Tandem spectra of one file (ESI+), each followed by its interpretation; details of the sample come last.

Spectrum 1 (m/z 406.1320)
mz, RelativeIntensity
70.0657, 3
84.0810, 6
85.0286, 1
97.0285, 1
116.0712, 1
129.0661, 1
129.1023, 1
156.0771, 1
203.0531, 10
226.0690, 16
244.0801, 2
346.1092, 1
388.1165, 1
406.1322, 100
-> [M+Na]+ of C14H25NO11: Glycan Lacto-N-biose, CC(=O)NC1C(O)OC(CO)C(O)C1OC1OC(CO)C(O)C(O)C1O, or an isomer much like it. Class: Organooxygen compounds. Estimated probability 0.92. Retention 0.3 min.
Assigned peaks: 70.0657 C4H8N+; 84.0810 C5H10N+; 85.0286 C4H5O2+; 97.0285 C5H5O2+; 116.0712 C5H10NO2+; 203.0531 C6H12NaO6+; 226.0690 C8H13NNaO5+ (C6H12O6 lost); 244.0801 C8H15NNaO6+ (C6H10O5 lost); 406.1322 C14H25NNaO11+ precursor
Structure candidates for C14H25NO11 [M+Na]+, most likely first: GlcNAcbeta1-3Galbeta, CC(=O)NC1C(OC2C(O)C(O)OC(CO)C2O)OC(CO)C(O)C1O: 18%; beta-GalNAc-(1->4)-Gal, CC(=O)NC1C(OC2C(CO)OC(O)C(O)C2O)OC(CO)C(O)C1O: 6%; Glycan Lacto-N-biose, CC(=O)NC1C(O)OC(CO)C(O)C1OC1OC(CO)C(O)C(O)C1O: 4%; 1D-myo-inositol 2-acetamido-2-deoxy-glucopyranoside, CC(=O)NC1C(OC2C(O)C(O)C(O)C(O)C2O)OC(CO)C(O)C1O: 3%; CC(=O)NC1C(CO)OC(O)C(O)C1OC1OC(CO)C(O)C(O)C1O: 3%; something else: 66%

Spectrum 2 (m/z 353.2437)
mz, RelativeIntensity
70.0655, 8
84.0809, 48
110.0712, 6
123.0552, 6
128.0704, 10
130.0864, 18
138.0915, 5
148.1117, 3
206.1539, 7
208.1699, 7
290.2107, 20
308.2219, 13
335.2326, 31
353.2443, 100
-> The ion is C19H33N2O4+. Estimated probability 0.99. Retention 0.4 min.
Assigned peaks: 70.0655 C4H8N+; 84.0809 C5H10N+; 123.0552 C6H7N2O+; 128.0704 C6H10NO2+; 130.0864 C6H12NO2+; 138.0915 C8H12NO+; 148.1117 C10H14N+; 206.1539 C13H20NO+ (C6H13NO3 lost); 208.1699 C13H22NO+ (C6H11NO3 lost); 290.2107 C18H28NO2+ (CH5NO2 lost); 308.2219 C18H30NO3+ (CH3NO lost); 335.2326 C19H31N2O3+ (H2O lost); 353.2443 C19H33N2O4+ precursor
Structure candidates for C19H32N2O4 [M+H]+, most likely first: CC(C)CC(=NCCCCC(N)C(=O)O)C1=C(O)CC(C)(C)CC1=O: 35%; something else: 65%

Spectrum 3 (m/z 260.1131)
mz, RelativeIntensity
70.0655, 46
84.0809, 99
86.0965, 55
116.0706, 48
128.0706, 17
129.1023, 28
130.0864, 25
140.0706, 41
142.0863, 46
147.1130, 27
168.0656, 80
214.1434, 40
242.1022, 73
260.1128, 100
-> Likely formula C11H17NO6 ([M+H]+, ion C11H18NO6+). Estimated probability 0.75. Retention 0.5 min.
Assigned peaks: 70.0655 C4H8N+ (C7H10O6 lost); 84.0809 C5H10N+ (C6H8O6 lost); 86.0965 C5H12N+ (C6H6O6 lost); 116.0706 C5H10NO2+ (C6H8O4 lost); 128.0706 C6H10NO2+ (C5H8O4 lost); 130.0864 C6H12NO2+ (C5H6O4 lost); 140.0706 C7H10NO2+ (C4H8O4 lost); 142.0863 C7H12NO2+ (C4H6O4 lost); 168.0656 C8H10NO3+ (C3H8O3 lost); 242.1022 C11H16NO5+ (H2O lost); 260.1128 C11H18NO6+ precursor

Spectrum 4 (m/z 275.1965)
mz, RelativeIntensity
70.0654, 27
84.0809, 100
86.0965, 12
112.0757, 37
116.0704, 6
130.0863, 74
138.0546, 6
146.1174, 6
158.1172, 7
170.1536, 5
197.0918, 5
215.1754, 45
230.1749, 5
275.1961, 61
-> Likely formula C13H26N2O4 ([M+H]+, ion C13H27N2O4+). Class: Carboxylic acids and derivatives. Estimated probability 0.87. Retention 0.5 min.
Assigned peaks: 70.0654 C4H8N+; 84.0809 C5H10N+ (C8H17NO4 lost); 86.0965 C5H12N+ (C8H15NO4 lost); 112.0757 C6H10NO+ (C7H17NO3 lost); 116.0704 C5H10NO2+ (C8H17NO2 lost); 130.0863 C6H12NO2+ (C7H15NO2 lost); 138.0546 C7H8NO2+ (C6H19NO2 lost); 146.1174 C7H16NO2+ (C6H11NO2 lost); 158.1172 C8H16NO2+ (C5H11NO2 lost); 170.1536 C10H20NO+ (C3H7NO3 lost); 215.1754 C11H23N2O2+ (C2H4O2 lost); 230.1749 C12H24NO3+ (CH3NO lost); 275.1961 C13H27N2O4+ precursor

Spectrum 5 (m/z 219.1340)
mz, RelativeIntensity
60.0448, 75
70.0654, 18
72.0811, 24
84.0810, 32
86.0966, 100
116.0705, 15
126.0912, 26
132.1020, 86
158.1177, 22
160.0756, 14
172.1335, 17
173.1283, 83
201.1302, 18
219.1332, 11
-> Likely formula C9H18N2O4 ([M+H]+, ion C9H19N2O4+). Estimated probability 1.00. Retention 0.5 min.
Assigned peaks: 60.0448 C2H6NO+ (C7H13NO3 lost); 70.0654 C4H8N+ (C5H11NO4 lost); 72.0811 C4H10N+ (C5H9NO4 lost); 84.0810 C5H10N+ (C4H9NO4 lost); 86.0966 C5H12N+ (C4H7NO4 lost); 116.0705 C5H10NO2+ (C4H9NO2 lost); 126.0912 C7H12NO+ (C2H7NO3 lost); 132.1020 C6H14NO2+ (C3H5NO2 lost); 158.1177 C8H16NO2+ (CH3NO2 lost); 173.1283 C8H17N2O2+ (CH2O2 lost); 219.1332 C9H19N2O4+ precursor
Structure candidates for C9H18N2O4 [M+H]+, most likely first: Serylleucine, CC(C)CC(NC(=O)C(N)CO)C(=O)O: 10%; Ser-Ile, CCC(C)C(NC(=O)C(N)CO)C(=O)O: 7%; something else: 83%

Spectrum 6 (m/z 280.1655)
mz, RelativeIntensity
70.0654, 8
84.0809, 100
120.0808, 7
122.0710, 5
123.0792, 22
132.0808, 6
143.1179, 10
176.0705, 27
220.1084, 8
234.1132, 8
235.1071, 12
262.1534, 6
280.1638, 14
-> The ion is C14H22N3O3+. Estimated probability 0.95. Retention 0.5 min.
Assigned peaks: 70.0654 C4H8N+; 84.0809 C5H10N+ (C9H12N2O3 lost); 120.0808 C8H10N+ (C6H12N2O3 lost); 122.0710 C6H8N3+ (C8H14O3 lost); 123.0792 C6H9N3+•; 132.0808 C9H10N+ (C5H12N2O3 lost); 143.1179 C7H15N2O+ (C7H7NO2 lost); 176.0705 C10H10NO2+ (C4H12N2O lost); 220.1084 C11H14N3O2+ (C3H8O lost); 234.1132 C13H16NO3+ (CH6N2 lost); 235.1071 C12H15N2O3+ (C2H7N lost); 280.1638 C14H22N3O3+ precursor

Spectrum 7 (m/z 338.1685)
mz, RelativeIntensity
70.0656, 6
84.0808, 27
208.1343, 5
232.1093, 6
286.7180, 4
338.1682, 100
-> Likely formula C14H25N3O5 ([M+Na]+, ion C14H25N3NaO5+). This ion alone may not settle the call. Estimated probability 0.91. Retention 0.7 min.
Assigned peaks: 70.0656 C4H8N+; 84.0808 C5H10N+; 338.1682 C14H25N3NaO5+ precursor

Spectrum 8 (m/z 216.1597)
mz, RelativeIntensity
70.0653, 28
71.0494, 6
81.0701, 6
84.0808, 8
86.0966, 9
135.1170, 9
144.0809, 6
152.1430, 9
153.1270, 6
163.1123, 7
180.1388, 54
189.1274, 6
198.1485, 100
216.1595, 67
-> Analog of swainsonine (OC1CN2CCCC(O)C2C1O); mass difference +42.0470, +C3H6. Ion C11H22NO3+, neutral C11H21NO3. Treat the relationship as a lead only. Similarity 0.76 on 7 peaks. Retention 2.1 min.
Assigned peaks: 70.0653 C4H8N+ (C7H14O3 lost); 71.0494 C4H7O+ (C7H15NO2 lost); 81.0701 C6H9+ (C5H13NO3 lost); 84.0808 C5H10N+ (C6H12O3 lost); 135.1170 C10H15+ (CH7NO3 lost); 152.1430 C10H18N+ (CH2O2 + H2O lost); 180.1388 C11H18NO+ (2 H2O lost); 198.1485 C11H20NO2+ (H2O lost); 216.1595 C11H22NO3+ precursor

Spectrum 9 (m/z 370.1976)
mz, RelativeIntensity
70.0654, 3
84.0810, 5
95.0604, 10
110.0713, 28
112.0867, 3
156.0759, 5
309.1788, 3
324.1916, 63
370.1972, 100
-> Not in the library, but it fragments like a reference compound (O=C(O)C(Cc1cnc[nH]1)NC1CCCC1) offset by +146.0579 = +C6H10O4. Likely C17H27N3O6, observed as [M+H]+. The formula is firmer than the structure. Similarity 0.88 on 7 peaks. Retention 2.1 min.
Assigned peaks: 95.0604 C5H7N2+; 110.0713 C5H8N3+; 112.0867 C5H10N3+; 156.0759 C6H10N3O2+; 324.1916 C16H26N3O4+ (CH2O2 lost); 370.1972 C17H28N3O6+ precursor

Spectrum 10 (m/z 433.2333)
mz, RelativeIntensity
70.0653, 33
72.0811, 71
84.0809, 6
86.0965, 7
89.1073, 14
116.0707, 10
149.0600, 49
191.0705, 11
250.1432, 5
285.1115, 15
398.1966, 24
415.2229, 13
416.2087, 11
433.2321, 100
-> The ion is C23H33N2O6+. Estimated probability 0.99. Retention 2.4 min.
Assigned peaks: 70.0653 C4H8N+; 72.0811 C4H10N+; 84.0809 C5H10N+; 86.0965 C5H12N+; 89.1073 C4H13N2+; 116.0707 C5H10NO2+; 149.0600 C9H9O2+; 191.0705 C11H11O3+; 250.1432 C14H20NO3+ (C9H13NO3 lost); 285.1115 C17H17O4+ (C6H16N2O2 lost); 398.1966 C23H28NO5+ (H2O + NH3 lost); 415.2229 C23H31N2O5+ (H2O lost); 416.2087 C23H30NO6+ (NH3 lost); 433.2321 C23H33N2O6+ precursor

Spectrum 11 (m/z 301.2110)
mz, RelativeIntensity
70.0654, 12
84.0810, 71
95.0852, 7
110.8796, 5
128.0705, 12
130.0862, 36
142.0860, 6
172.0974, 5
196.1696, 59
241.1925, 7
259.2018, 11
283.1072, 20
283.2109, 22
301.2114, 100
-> The ion is C15H29N2O4+. Estimated probability 0.94. Retention 2.5 min.
Assigned peaks: 70.0654 C4H8N+; 84.0810 C5H10N+; 95.0852 C7H11+; 128.0705 C6H10NO2+ (C9H19NO2 lost); 130.0862 C6H12NO2+ (C9H17NO2 lost); 142.0860 C7H12NO2+ (C8H17NO2 lost); 172.0974 C8H14NO3+ (C7H15NO lost); 196.1696 C12H22NO+ (C3H7NO3 lost); 259.2018 C13H27N2O3+ (C2H2O lost); 301.2114 C15H29N2O4+ precursor

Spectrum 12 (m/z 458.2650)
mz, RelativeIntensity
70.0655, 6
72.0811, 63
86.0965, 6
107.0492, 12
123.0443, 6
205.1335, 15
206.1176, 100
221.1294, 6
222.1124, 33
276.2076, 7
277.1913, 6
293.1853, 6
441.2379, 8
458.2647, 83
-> Likely formula C25H35N3O5 ([M+H]+, ion C25H36N3O5+). Class: Phenols. Estimated probability 0.99. Retention 2.6 min.
Assigned peaks: 70.0655 C4H8N+; 72.0811 C4H10N+; 86.0965 C5H12N+; 107.0492 C7H7O+; 123.0443 C7H7O2+; 205.1335 C12H17N2O+; 206.1176 C12H16NO2+; 221.1294 C12H17N2O2+; 222.1124 C12H16NO3+; 276.2076 C16H26N3O+ (C9H10O4 lost); 277.1913 C16H25N2O2+ (C9H11NO3 lost); 293.1853 C16H25N2O3+ (C9H11NO2 lost); 441.2379 C25H33N2O5+ (NH3 lost); 458.2647 C25H36N3O5+ precursor
Structure candidates for C25H35N3O5 [M+H]+, most likely first: NCCCCN(CCCNC(=O)CCc1ccc(O)cc1)C(=O)CCc1ccc(O)c(O)c1 (in silico): 10%; NCCCCN(CCCNC(=O)CCc1ccc(O)c(O)c1)C(=O)CCc1ccc(O)cc1 (in silico): 6%; something else: 84%

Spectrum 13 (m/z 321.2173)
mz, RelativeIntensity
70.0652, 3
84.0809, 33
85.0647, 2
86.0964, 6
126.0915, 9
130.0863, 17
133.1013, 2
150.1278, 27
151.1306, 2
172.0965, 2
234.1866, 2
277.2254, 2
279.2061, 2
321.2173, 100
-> Best ion formula, uncertain: C18H29N2O3+. This ion alone may not settle the call. Estimated probability 0.80. Retention 2.7 min.
Assigned peaks: 70.0652 C4H8N+; 84.0809 C5H10N+; 85.0647 C5H9O+; 86.0964 C5H12N+; 126.0915 C7H12NO+ (C11H17NO2 lost); 130.0863 C6H12NO2+ (C12H17NO lost); 133.1013 C10H13+ (C8H16N2O3 lost); 150.1278 C10H16N+ (C8H13NO3 lost); 172.0965 C8H14NO3+ (C10H15N lost); 279.2061 C16H27N2O2+ (C2H2O lost); 321.2173 C18H29N2O3+ precursor

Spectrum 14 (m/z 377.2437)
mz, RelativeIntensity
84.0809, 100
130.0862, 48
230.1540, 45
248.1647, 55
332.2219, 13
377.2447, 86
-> Best ion formula, uncertain: C21H33N2O4+. This ion alone may not settle the call. Estimated probability 0.53. Retention 2.9 min.
Assigned peaks: 84.0809 C5H10N+; 130.0862 C6H12NO2+; 230.1540 C15H20NO+ (C6H13NO3 lost); 248.1647 C15H22NO2+ (C6H11NO2 lost); 332.2219 C20H30NO3+ (CH3NO lost); 377.2447 C21H33N2O4+ precursor

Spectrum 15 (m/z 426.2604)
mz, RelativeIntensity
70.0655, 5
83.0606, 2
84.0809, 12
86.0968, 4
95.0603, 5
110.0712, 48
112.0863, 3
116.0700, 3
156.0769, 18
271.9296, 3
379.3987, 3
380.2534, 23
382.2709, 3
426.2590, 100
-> Ion C21H36N3O6+; neutral C21H35N3O6, RDBE 6; structure open. Retention 3.0 min.
Assigned peaks: 70.0655 C4H8N+; 83.0606 C4H7N2+; 84.0809 C5H10N+; 86.0968 C5H12N+; 95.0603 C5H7N2+; 110.0712 C5H8N3+; 112.0863 C5H10N3+; 116.0700 C5H10NO2+; 156.0769 C6H10N3O2+; 380.2534 C20H34N3O4+ (CH2O2 lost); 382.2709 C20H36N3O4+ (CO2 lost); 426.2590 C21H36N3O6+ precursor

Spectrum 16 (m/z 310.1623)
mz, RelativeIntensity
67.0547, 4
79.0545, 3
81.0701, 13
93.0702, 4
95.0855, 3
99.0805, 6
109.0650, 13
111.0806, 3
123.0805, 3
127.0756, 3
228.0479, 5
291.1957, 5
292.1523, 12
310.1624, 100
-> Likely formula C14H25NO5 ([M+Na]+, ion C14H25NNaO5+). This ion alone may not settle the call. Estimated probability 0.90. Retention 3.1 min.
Assigned peaks: 67.0547 C5H7+; 79.0545 C6H7+; 81.0701 C6H9+; 93.0702 C7H9+; 95.0855 C7H11+; 99.0805 C6H11O+; 109.0650 C7H9O+; 111.0806 C7H11O+ (C7H14NNaO4 lost); 123.0805 C8H11O+ (C6H14NNaO4 lost); 127.0756 C7H11O2+ (C7H14NNaO3 lost); 292.1523 C14H23NNaO4+ (H2O lost); 310.1624 C14H25NNaO5+ precursor

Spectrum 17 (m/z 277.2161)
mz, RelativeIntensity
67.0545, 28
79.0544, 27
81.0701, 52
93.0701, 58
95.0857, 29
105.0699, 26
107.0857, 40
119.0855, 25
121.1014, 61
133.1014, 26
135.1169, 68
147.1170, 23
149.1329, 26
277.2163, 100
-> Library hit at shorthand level: FA 18:3;O | C18H30O3 | [M+H-H2O]+. The places of the oxygens and of any double bond are not determined. Retention 3.4 min.
Assigned peaks: 67.0545 C5H7+; 79.0544 C6H7+ (C12H22O2 lost); 81.0701 C6H9+ (C12H20O2 lost); 93.0701 C7H9+ (C11H20O2 lost); 95.0857 C7H11+ (C11H18O2 lost); 105.0699 C8H9+ (C10H20O2 lost); 107.0857 C8H11+ (C10H18O2 lost); 119.0855 C9H11+ (C9H18O2 lost); 121.1014 C9H13+ (C9H16O2 lost); 133.1014 C10H13+ (C8H16O2 lost); 135.1169 C10H15+ (C8H14O2 lost); 147.1170 C11H15+ (C7H14O2 lost); 149.1329 C11H17+ (C7H12O2 lost); 277.2163 C18H29O2+ precursor

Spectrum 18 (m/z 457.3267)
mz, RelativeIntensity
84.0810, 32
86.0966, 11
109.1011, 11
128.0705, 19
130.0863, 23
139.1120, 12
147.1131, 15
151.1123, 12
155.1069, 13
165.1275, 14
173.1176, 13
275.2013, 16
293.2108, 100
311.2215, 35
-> Best ion formula, uncertain: C24H45N2O6+. This ion alone may not settle the call. Estimated probability 0.61. Retention 3.4 min.
Assigned peaks: 84.0810 C5H10N+; 86.0966 C5H12N+; 109.1011 C8H13+; 128.0705 C6H10NO2+; 130.0863 C6H12NO2+; 139.1120 C9H15O+; 147.1131 C6H15N2O2+; 151.1123 C10H15O+; 155.1069 C9H15O2+; 165.1275 C11H17O+; 173.1176 C9H17O3+; 293.2108 C18H29O3+ (C6H16N2O3 lost); 311.2215 C18H31O4+ (C6H14N2O2 lost)

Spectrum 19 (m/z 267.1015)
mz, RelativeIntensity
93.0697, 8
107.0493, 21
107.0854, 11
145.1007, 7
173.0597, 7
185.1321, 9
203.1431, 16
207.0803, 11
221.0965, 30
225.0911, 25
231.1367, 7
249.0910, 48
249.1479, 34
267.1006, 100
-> The ion is C17H15O3+. Estimated probability 0.99. Retention 3.4 min.
Assigned peaks: 93.0697 C7H9+ (C10H6O3 lost); 107.0493 C7H7O+ (C10H8O2 lost); 173.0597 C11H9O2+ (C6H6O lost); 207.0803 C15H11O+ (C2H4O2 lost); 221.0965 C16H13O+ (CH2O2 lost); 225.0911 C15H13O2+ (C2H2O lost); 249.0910 C17H13O2+ (H2O lost); 267.1006 C17H15O3+ precursor

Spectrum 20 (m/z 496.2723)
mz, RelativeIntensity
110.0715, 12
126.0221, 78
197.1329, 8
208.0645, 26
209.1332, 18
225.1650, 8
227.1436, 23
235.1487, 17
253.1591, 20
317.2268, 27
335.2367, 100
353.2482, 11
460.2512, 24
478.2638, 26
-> The ion is C26H42NO6S+. Estimated probability 0.99. Retention 3.5 min.
Assigned peaks: 126.0221 C2H8NO3S+; 197.1329 C15H17+; 208.0645 C7H14NO4S+; 209.1332 C16H17+; 227.1436 C16H19O+; 235.1487 C18H19+; 253.1591 C18H21O+; 317.2268 C24H29+ (C2H13NO6S lost); 335.2367 C24H31O+ (C2H11NO5S lost); 353.2482 C24H33O2+ (C2H9NO4S lost); 460.2512 C26H38NO4S+ (2 H2O lost); 478.2638 C26H40NO5S+ (H2O lost)

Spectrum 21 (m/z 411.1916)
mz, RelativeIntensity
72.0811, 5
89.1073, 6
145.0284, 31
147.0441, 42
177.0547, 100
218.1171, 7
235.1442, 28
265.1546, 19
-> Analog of Feruloylputrescine (COc1cc(C=CC(=O)NCCCCN)ccc1O); mass difference +146.0368, +C9H6O2. So [M+H]+ of C23H26N2O5. The formula is firmer than the structure. Retention 3.6 min.
Assigned peaks: 72.0811 C4H10N+; 89.1073 C4H13N2+; 145.0284 C9H5O2+; 147.0441 C9H7O2+; 177.0547 C10H9O3+; 218.1171 C13H16NO2+ (C10H11NO3 lost); 235.1442 C13H19N2O2+ (C10H8O3 lost); 265.1546 C14H21N2O3+ (C9H6O2 lost)

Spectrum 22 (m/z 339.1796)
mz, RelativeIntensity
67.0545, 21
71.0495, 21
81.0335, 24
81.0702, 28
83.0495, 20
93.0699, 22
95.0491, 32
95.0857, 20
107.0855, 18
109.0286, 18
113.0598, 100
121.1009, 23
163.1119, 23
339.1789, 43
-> The ion is best explained as C18H27O6+. Retention 3.9 min.
Assigned peaks: 67.0545 C5H7+; 71.0495 C4H7O+; 81.0335 C5H5O+; 81.0702 C6H9+; 83.0495 C5H7O+; 93.0699 C7H9+; 95.0491 C6H7O+; 95.0857 C7H11+; 107.0855 C8H11+; 109.0286 C6H5O2+; 113.0598 C6H9O2+; 121.1009 C9H13+; 163.1119 C11H15O+ (C7H12O5 lost); 339.1789 C18H27O6+ precursor

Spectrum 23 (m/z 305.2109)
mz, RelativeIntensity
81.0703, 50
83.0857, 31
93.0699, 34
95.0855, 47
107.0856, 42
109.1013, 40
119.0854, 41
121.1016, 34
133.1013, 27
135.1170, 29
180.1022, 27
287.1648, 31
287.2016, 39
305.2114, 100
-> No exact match. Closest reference: FA 18:4;O ([M+H-H2O]+ 275.2006), shifted by +30.0106 (+CH2O). Ion formula C19H29O3+. The link is tentative. Retention 4.5 min.
Assigned peaks: 81.0703 C6H9+; 83.0857 C6H11+; 93.0699 C7H9+; 95.0855 C7H11+; 107.0856 C8H11+ (C11H18O3 lost); 109.1013 C8H13+ (C11H16O3 lost); 119.0854 C9H11+ (C10H18O3 lost); 121.1016 C9H13+ (C10H16O3 lost); 133.1013 C10H13+ (C9H16O3 lost); 135.1170 C10H15+ (C9H14O3 lost); 287.2016 C19H27O2+ (H2O lost); 305.2114 C19H29O3+ precursor

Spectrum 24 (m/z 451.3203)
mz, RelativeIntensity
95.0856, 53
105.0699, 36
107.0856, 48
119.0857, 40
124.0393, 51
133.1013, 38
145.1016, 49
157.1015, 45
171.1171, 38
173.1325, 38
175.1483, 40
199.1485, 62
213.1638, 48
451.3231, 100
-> The ion is C30H43O3+. Estimated probability 1.00. Retention 4.5 min.
Assigned peaks: 95.0856 C7H11+; 105.0699 C8H9+; 107.0856 C8H11+; 119.0857 C9H11+; 133.1013 C10H13+; 145.1016 C11H13+; 157.1015 C12H13+; 171.1171 C13H15+; 173.1325 C13H17+; 175.1483 C13H19+; 199.1485 C15H19+; 213.1638 C16H21+; 451.3231 C30H43O3+ precursor

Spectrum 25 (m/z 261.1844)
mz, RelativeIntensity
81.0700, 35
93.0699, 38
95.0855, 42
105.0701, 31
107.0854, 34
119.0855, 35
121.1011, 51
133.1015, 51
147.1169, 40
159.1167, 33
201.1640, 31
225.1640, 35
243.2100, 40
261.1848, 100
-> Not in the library, but it fragments like Dihydrotestosterone (CC12CCC3C(CCC4CC(=O)CCC43C)C1CCC2O) offset by -30.0470 = -C2H6. Formula C17H24O2, [M+H]+. Treat the relationship as a lead only. Retention 4.9 min.
Assigned peaks: 81.0700 C6H9+ (C11H16O2 lost); 93.0699 C7H9+ (C10H16O2 lost); 95.0855 C7H11+ (C10H14O2 lost); 105.0701 C8H9+ (C9H16O2 lost); 107.0854 C8H11+ (C9H14O2 lost); 119.0855 C9H11+ (C8H14O2 lost); 121.1011 C9H13+ (C8H12O2 lost); 133.1015 C10H13+ (C7H12O2 lost); 147.1169 C11H15+ (C6H10O2 lost); 159.1167 C12H15+ (C5H10O2 lost); 201.1640 C15H21+ (C2H4O2 lost); 225.1640 C17H21+ (2 H2O lost); 261.1848 C17H25O2+ precursor

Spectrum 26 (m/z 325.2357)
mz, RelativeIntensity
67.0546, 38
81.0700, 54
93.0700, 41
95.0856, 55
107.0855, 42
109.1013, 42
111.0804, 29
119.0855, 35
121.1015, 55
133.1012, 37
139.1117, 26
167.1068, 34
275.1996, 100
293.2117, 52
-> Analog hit: FA 18:2;O3 | [M+H-H2O]+ | delta +14.0157 | +CH2. Ion formula C19H33O4+. Reads as one more CH2 (methylated form or homolog). The scaffold is a hypothesis. Retention 5.0 min.
Assigned peaks: 67.0546 C5H7+; 81.0700 C6H9+; 93.0700 C7H9+; 95.0856 C7H11+; 107.0855 C8H11+; 109.1013 C8H13+; 111.0804 C7H11O+; 119.0855 C9H11+; 121.1015 C9H13+; 133.1012 C10H13+ (C9H20O4 lost); 139.1117 C9H15O+ (C10H18O3 lost); 275.1996 C18H27O2+ (CH6O2 lost); 293.2117 C18H29O3+ (CH4O lost)

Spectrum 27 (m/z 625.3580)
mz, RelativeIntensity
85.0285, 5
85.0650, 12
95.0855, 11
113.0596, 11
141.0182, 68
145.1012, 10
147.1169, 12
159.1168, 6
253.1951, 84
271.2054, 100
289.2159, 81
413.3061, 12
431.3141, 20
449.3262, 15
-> Likely formula C33H52O11 ([M+H]+, ion C33H53O11+). Estimated probability 0.99. Retention 5.1 min.
Assigned peaks: 85.0285 C4H5O2+; 85.0650 C5H9O+; 95.0855 C7H11+; 113.0596 C6H9O2+; 141.0182 C6H5O4+; 145.1012 C11H13+; 147.1169 C11H15+; 159.1168 C12H15+; 253.1951 C19H25+; 271.2054 C19H27O+; 289.2159 C19H29O2+; 413.3061 C27H41O3+; 431.3141 C27H43O4+ (C6H10O7 lost); 449.3262 C27H45O5+ (C6H8O6 lost)

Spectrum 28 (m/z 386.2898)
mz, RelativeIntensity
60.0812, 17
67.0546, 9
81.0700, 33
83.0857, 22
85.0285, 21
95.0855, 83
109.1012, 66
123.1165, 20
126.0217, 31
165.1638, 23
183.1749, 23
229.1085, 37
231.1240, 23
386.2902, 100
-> The ion is C21H40NO5+. Estimated probability 1.00. Retention 5.2 min.
Assigned peaks: 60.0812 C3H10N+; 67.0546 C5H7+; 81.0700 C6H9+; 83.0857 C6H11+; 85.0285 C4H5O2+; 95.0855 C7H11+; 109.1012 C8H13+; 123.1165 C9H15+; 165.1638 C12H21+; 183.1749 C12H23O+; 386.2902 C21H40NO5+ precursor

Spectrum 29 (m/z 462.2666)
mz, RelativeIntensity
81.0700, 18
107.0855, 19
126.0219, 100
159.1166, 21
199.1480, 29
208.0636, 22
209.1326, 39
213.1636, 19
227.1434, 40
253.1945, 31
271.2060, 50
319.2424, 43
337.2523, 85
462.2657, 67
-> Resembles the [M+H-2H2O]+ spectrum of (((7a,12b)-7,12-dihydroxy-24-oxocholan-24-yl)amino)ethanesulfonic acid (CC(CCC(=O)NCCS(=O)(=O)O)C1CCC2C3C(O)CC4CCCCC4(C)C3CC(O)C12C, m/z 464.2829); the precursor differs by -H2. That gives C26H40NO4S+. Treat the relationship as a lead only. Retention 5.2 min.
Assigned peaks: 81.0700 C6H9+; 107.0855 C8H11+; 126.0219 C2H8NO3S+; 159.1166 C12H15+; 199.1480 C15H19+; 208.0636 C7H14NO4S+; 209.1326 C16H17+; 213.1636 C16H21+; 227.1434 C16H19O+; 319.2424 C24H31+ (C2H9NO4S lost); 337.2523 C24H33O+ (C2H7NO3S lost); 462.2657 C26H40NO4S+ precursor

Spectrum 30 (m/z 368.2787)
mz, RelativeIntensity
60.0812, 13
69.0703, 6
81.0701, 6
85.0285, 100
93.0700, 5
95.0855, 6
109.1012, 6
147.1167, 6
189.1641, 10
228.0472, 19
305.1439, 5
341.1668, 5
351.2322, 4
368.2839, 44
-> The ion is C21H38NO4+. Class: Fatty Acyls. Estimated probability 1.00. Retention 5.4 min.
Assigned peaks: 60.0812 C3H10N+; 69.0703 C5H9+; 81.0701 C6H9+; 85.0285 C4H5O2+; 93.0700 C7H9+; 95.0855 C7H11+; 109.1012 C8H13+; 147.1167 C11H15+; 189.1641 C14H21+ (C7H17NO4 lost); 368.2839 C21H38NO4+ precursor

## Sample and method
Species: Mus musculus
Instrument: Q Exactive
Strain: C57BL/6N
Method: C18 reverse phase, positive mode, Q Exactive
Treatment: MV
Extract: methanol-water (1:1)
Sleep: ad libitum
Latitude and longitude as deposited: 42.06 N, 87.67 W
Time: post stress
Material: stool
Study: ONR Primary - Stool
